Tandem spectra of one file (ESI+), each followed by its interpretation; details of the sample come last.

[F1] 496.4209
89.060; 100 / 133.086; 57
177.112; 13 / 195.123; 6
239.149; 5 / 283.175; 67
Ion C26H58NO7+, likely [M+NH4]+ of C26H54O7; structure open. Likely class: Organooxygen compounds. (p = 0.92). RT 13.6 min.
Structure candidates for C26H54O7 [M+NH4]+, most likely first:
3,6,9,12,15,18-Hexaoxadotriacontan-1-ol, CCCCCCCCCCCCCCOCCOCCOCCOCCOCCOCCO: 30%
CCCCCCCCCCCCC(C)OCCOCCOCCOCCOCCOCCO (in silico): 7%
other: 63%
Peaks:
195.123 C8H19O5+
239.149 C10H23O6+
283.175 C12H27O7+

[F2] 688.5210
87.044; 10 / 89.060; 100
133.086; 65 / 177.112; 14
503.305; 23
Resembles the [M+NH4]+ spectrum of Polidocanol (CCCCCCCCCCCCOCCOCCOCCOCCOCCOCCOCCOCCOCCO, m/z 600.4681); the precursor differs by +C4H8O2. Formula C34H70O12, [M+NH4]+. Treat the relationship as a lead only. RT 13.7 min.
Peaks:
87.044 C4H7O2+
89.060 C4H9O2+
133.086 C6H13O3+
177.112 C8H17O4+
503.305 C22H47O12+ (loss of C12H27N)

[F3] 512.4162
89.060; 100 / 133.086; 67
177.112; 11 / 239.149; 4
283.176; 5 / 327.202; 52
Ion C26H58NO8+, likely [M+NH4]+ of C26H54O8; structure open. (p = 0.96). RT 13.8 min.
Structure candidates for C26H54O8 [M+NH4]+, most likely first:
Dodecylheptaglycol, CCCCCCCCCCCCOCCOCCOCCOCCOCCOCCOCCO: 30%
CCCCCCCCCCC(C)OCCOCCOCCOCCOCCOCCOCCO (in silico): 5%
other: 65%
Peaks:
89.060 C4H9O2+
133.086 C6H13O3+
177.112 C8H17O4+
239.149 C10H23O6+
283.176 C12H27O7+
327.202 C14H31O8+ (loss of C12H27N)

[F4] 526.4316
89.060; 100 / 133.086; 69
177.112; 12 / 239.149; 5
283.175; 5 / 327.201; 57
Ion C27H60NO8+, likely [M+NH4]+ of C27H56O8; structure open. (p = 0.99). RT 13.7 min.
Structure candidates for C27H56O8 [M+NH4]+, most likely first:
CCCCCCCCCCCCCOCCOCCOCCOCCOCCOCCOCCO: 19%
CCCCCCCCCCCC(C)OCCOCCOCCOCCOCCOCCOCCO (in silico): 10%
other: 71%
Peaks:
239.149 C10H23O6+
283.175 C12H27O7+
327.201 C14H31O8+ (loss of C13H29N)

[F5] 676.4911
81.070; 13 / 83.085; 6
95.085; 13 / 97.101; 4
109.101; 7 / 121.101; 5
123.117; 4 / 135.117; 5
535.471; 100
Level 3: PE 31:1 | C36H70NO8P | [M+H]+. Sum composition; the individual chains are not resolved. RT 13.7 min.
Peaks:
81.070 C6H9+
83.085 C6H11+
95.085 C7H11+
97.101 C7H13+
109.101 C8H13+
121.101 C9H13+
123.117 C9H15+
135.117 C10H15+
535.471 C34H63O4+ (loss of C2H8NO4P)

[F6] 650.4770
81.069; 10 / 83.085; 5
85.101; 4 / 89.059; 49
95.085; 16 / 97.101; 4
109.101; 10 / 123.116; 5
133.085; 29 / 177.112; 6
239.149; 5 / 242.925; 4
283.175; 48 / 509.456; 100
PE 29:0, C34H68NO8P, [M+H]+; phosphatidylethanolamine by its class-specific fragments. Only the total of carbons and double bonds is known. RT 14.0 min.
Peaks:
81.069 C6H9+
83.085 C6H11+
85.101 C6H13+
95.085 C7H11+
97.101 C7H13+
109.101 C8H13+
123.116 C9H15+
509.456 C32H61O4+ (loss of C2H8NO4P)

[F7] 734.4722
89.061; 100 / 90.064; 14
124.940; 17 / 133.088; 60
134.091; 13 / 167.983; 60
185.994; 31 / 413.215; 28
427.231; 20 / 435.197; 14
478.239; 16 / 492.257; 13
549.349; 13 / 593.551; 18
No annotation. RT 13.9 min.

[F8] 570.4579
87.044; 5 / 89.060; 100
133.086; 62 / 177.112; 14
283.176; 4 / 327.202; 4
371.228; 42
Ion C29H64NO9+, likely [M+NH4]+ of C29H60O9; structure open. Likely class: Organooxygen compounds. (p = 0.96). RT 13.7 min.
Structure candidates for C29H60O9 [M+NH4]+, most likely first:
CCCCCCCCCCCC(C)OCCOCCOCCOCCOCCOCCOCCOCCO: 26%
CCCCCCCCCCCCCOCCOCCOCCOCCOCCOCCOCCOCCO: 14%
CCCCCCCCCCC(CC)OCCOCCOCCOCCOCCOCCOCCOCCO (in silico): 4%
CCCCCCC(CCCCCC)OCCOCCOCCOCCOCCOCCOCCOCCO (in silico): 3%
other: 53%
Peaks:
87.044 C4H7O2+
89.060 C4H9O2+
133.086 C6H13O3+
177.112 C8H17O4+
283.176 C12H27O7+
327.202 C14H31O8+
371.228 C16H35O9+ (loss of C13H29N)

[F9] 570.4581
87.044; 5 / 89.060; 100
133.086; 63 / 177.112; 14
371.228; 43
Ion C29H64NO9+, likely [M+NH4]+ of C29H60O9; structure open. Likely class: Organooxygen compounds. (p = 0.96). RT 13.7 min.
Structure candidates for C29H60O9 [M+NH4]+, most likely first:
CCCCCCCCCCCC(C)OCCOCCOCCOCCOCCOCCOCCOCCO: 26%
CCCCCCCCCCCCCOCCOCCOCCOCCOCCOCCOCCOCCO: 14%
CCCCCCCCCCC(CC)OCCOCCOCCOCCOCCOCCOCCOCCO (in silico): 4%
CCCCCCC(CCCCCC)OCCOCCOCCOCCOCCOCCOCCOCCO (in silico): 3%
other: 53%
Peaks:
87.044 C4H7O2+
89.060 C4H9O2+
133.086 C6H13O3+
177.112 C8H17O4+
371.228 C16H35O9+ (loss of C13H29N)

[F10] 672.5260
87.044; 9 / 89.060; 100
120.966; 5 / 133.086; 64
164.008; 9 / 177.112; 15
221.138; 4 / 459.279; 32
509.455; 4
Ion C34H74NO11+, likely [M+NH4]+ of C34H70O11; structure open. Likely class: Organooxygen compounds. (p = 0.93). RT 13.6 min.
Structure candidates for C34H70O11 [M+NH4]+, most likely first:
CCCCCCCCCCCCCCOCCOCCOCCOCCOCCOCCOCCOCCOCCOCCO: 28%
CCCCCCCCCCCCC(C)OCCOCCOCCOCCOCCOCCOCCOCCOCCOCCO (in silico): 5%
other: 67%
Peaks:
87.044 C4H7O2+
89.060 C4H9O2+
133.086 C6H13O3+
177.112 C8H17O4+
221.138 C10H21O5+
459.279 C20H43O11+
509.455 C32H61O4+ (loss of C2H13NO7)

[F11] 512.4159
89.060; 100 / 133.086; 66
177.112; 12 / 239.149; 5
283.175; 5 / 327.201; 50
Ion C26H58NO8+, likely [M+NH4]+ of C26H54O8; structure open. Likely class: Organooxygen compounds. (p = 0.96). RT 13.7 min.
Structure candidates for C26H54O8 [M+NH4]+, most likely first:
Dodecylheptaglycol, CCCCCCCCCCCCOCCOCCOCCOCCOCCOCCOCCO: 30%
CCCCCCCCCCC(C)OCCOCCOCCOCCOCCOCCOCCO (in silico): 5%
other: 65%
Peaks:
89.060 C4H9O2+
133.086 C6H13O3+
177.112 C8H17O4+
239.149 C10H23O6+
283.175 C12H27O7+
327.201 C14H31O8+ (loss of C12H27N)

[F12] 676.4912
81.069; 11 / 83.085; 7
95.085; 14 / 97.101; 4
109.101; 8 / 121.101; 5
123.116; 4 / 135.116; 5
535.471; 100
phosphatidylethanolamine; PE 31:1; C36H70NO8P; [M+H]+. Sum composition; the individual chains are not resolved. RT 13.8 min.
Peaks:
81.069 C6H9+
83.085 C6H11+
95.085 C7H11+
97.101 C7H13+
109.101 C8H13+
121.101 C9H13+
123.116 C9H15+
135.116 C10H15+
535.471 C34H63O4+ (loss of C2H8NO4P)

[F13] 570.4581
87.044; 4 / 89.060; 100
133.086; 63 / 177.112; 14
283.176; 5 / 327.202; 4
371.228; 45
Ion C29H64NO9+, likely [M+NH4]+ of C29H60O9; structure open. Likely class: Organooxygen compounds. (p = 0.96). RT 13.8 min.
Structure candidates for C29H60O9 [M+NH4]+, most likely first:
CCCCCCCCCCCC(C)OCCOCCOCCOCCOCCOCCOCCOCCO: 26%
CCCCCCCCCCCCCOCCOCCOCCOCCOCCOCCOCCOCCO: 14%
CCCCCCCCCCC(CC)OCCOCCOCCOCCOCCOCCOCCOCCO (in silico): 4%
CCCCCCC(CCCCCC)OCCOCCOCCOCCOCCOCCOCCOCCO (in silico): 3%
other: 53%
Peaks:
87.044 C4H7O2+
89.060 C4H9O2+
133.086 C6H13O3+
177.112 C8H17O4+
283.176 C12H27O7+
327.202 C14H31O8+
371.228 C16H35O9+ (loss of C13H29N)

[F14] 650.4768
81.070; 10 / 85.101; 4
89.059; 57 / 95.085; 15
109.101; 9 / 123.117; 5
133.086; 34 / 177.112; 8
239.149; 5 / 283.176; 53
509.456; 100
phosphatidylethanolamine; PE 29:0; C34H68NO8P; [M+H]+. Only the total of carbons and double bonds is known. RT 13.9 min.
Peaks:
81.070 C6H9+
85.101 C6H13+
95.085 C7H11+
109.101 C8H13+
123.117 C9H15+
509.456 C32H61O4+ (loss of C2H8NO4P)

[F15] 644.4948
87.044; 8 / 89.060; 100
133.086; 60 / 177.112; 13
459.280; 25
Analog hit: Polidocanol | CCCCCCCCCCCCOCCOCCOCCOCCOCCOCCOCCOCCOCCO | [M+NH4]+ | delta +44.0262 | +C2H4O. That gives C32H66O11 ([M+NH4]+). The formula is firmer than the structure. RT 13.8 min.
Peaks:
87.044 C4H7O2+
89.060 C4H9O2+
133.086 C6H13O3+
177.112 C8H17O4+
459.280 C20H43O11+ (loss of C12H27N)

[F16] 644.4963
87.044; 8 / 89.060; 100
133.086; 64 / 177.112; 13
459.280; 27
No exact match. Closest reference: Polidocanol, CCCCCCCCCCCCOCCOCCOCCOCCOCCOCCOCCOCCOCCO ([M+NH4]+ 600.4681), shifted by +44.0262 (+C2H4O). Formula C32H66O11, [M+NH4]+. The scaffold is a hypothesis. RT 13.9 min.
Peaks:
87.044 C4H7O2+
89.060 C4H9O2+
133.086 C6H13O3+
177.112 C8H17O4+
459.280 C20H43O11+ (loss of C12H27N)

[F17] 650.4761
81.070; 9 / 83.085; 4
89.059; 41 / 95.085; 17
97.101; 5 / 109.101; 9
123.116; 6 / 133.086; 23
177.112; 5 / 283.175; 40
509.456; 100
phosphatidylethanolamine; PE 29:0; C34H68NO8P; [M+H]+. Only the total of carbons and double bonds is known. RT 13.7 min.
Peaks:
81.070 C6H9+
83.085 C6H11+
95.085 C7H11+
97.101 C7H13+
109.101 C8H13+
123.116 C9H15+
509.456 C32H61O4+ (loss of C2H8NO4P)

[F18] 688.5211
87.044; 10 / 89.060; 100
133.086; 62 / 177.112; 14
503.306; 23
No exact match. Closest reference: Polidocanol, CCCCCCCCCCCCOCCOCCOCCOCCOCCOCCOCCOCCOCCO ([M+NH4]+ 600.4681), shifted by +88.0524 (+C4H8O2). That gives C34H70O12 ([M+NH4]+). The scaffold is a hypothesis. RT 13.8 min.
Peaks:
87.044 C4H7O2+
89.060 C4H9O2+
133.086 C6H13O3+
177.112 C8H17O4+
503.306 C22H47O12+ (loss of C12H27N)

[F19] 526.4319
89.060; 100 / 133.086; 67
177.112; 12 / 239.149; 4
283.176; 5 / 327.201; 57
Ion C27H60NO8+, likely [M+NH4]+ of C27H56O8; structure open. Likely class: Organooxygen compounds. (p = 0.99). RT 13.8 min.
Structure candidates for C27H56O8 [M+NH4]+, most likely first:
CCCCCCCCCCCCCOCCOCCOCCOCCOCCOCCOCCO: 19%
CCCCCCCCCCCC(C)OCCOCCOCCOCCOCCOCCOCCO (in silico): 10%
other: 71%
Peaks:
239.149 C10H23O6+
283.176 C12H27O7+
327.201 C14H31O8+ (loss of C13H29N)

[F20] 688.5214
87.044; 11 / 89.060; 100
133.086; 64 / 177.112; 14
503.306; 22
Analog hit: Polidocanol | CCCCCCCCCCCCOCCOCCOCCOCCOCCOCCOCCOCCOCCO | [M+NH4]+ | delta +88.0524 | +C4H8O2. That gives C34H70O12 ([M+NH4]+). The formula is firmer than the structure. RT 13.9 min.
Peaks:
87.044 C4H7O2+
89.060 C4H9O2+
133.086 C6H13O3+
177.112 C8H17O4+
503.306 C22H47O12+ (loss of C12H27N)

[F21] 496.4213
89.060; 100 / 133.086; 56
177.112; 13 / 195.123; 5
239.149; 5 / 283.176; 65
Ion C26H58NO7+, likely [M+NH4]+ of C26H54O7; structure open. Likely class: Organooxygen compounds. (p = 0.92). RT 13.8 min.
Structure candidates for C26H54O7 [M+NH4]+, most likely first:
3,6,9,12,15,18-Hexaoxadotriacontan-1-ol, CCCCCCCCCCCCCCOCCOCCOCCOCCOCCOCCO: 30%
CCCCCCCCCCCCC(C)OCCOCCOCCOCCOCCOCCO (in silico): 7%
other: 63%
Peaks:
195.123 C8H19O5+
239.149 C10H23O6+
283.176 C12H27O7+

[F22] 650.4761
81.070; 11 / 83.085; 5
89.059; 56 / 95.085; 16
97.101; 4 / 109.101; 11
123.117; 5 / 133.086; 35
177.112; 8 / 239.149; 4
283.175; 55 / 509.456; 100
phosphatidylethanolamine; PE 29:0; C34H68NO8P; [M+H]+. RT 13.8 min.
Peaks:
81.070 C6H9+
83.085 C6H11+
95.085 C7H11+
97.101 C7H13+
109.101 C8H13+
123.117 C9H15+
509.456 C32H61O4+ (loss of C2H8NO4P)

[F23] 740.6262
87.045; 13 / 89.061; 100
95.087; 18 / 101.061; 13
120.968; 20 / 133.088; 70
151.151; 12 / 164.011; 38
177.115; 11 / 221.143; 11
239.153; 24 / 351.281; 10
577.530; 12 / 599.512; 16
No confident match or formula. RT 13.9 min.

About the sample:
Species: Escherichia coli
Instrument: Orbitrap ID-X
Preparation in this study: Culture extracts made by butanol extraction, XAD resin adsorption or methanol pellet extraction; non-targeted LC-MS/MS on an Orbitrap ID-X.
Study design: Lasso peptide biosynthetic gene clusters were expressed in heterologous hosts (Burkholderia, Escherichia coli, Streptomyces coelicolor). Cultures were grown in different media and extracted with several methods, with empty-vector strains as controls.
Extract: methanol pellet extraction
Medium: M20
Method: Orbitrap ID-X LC-MS/MS
Title: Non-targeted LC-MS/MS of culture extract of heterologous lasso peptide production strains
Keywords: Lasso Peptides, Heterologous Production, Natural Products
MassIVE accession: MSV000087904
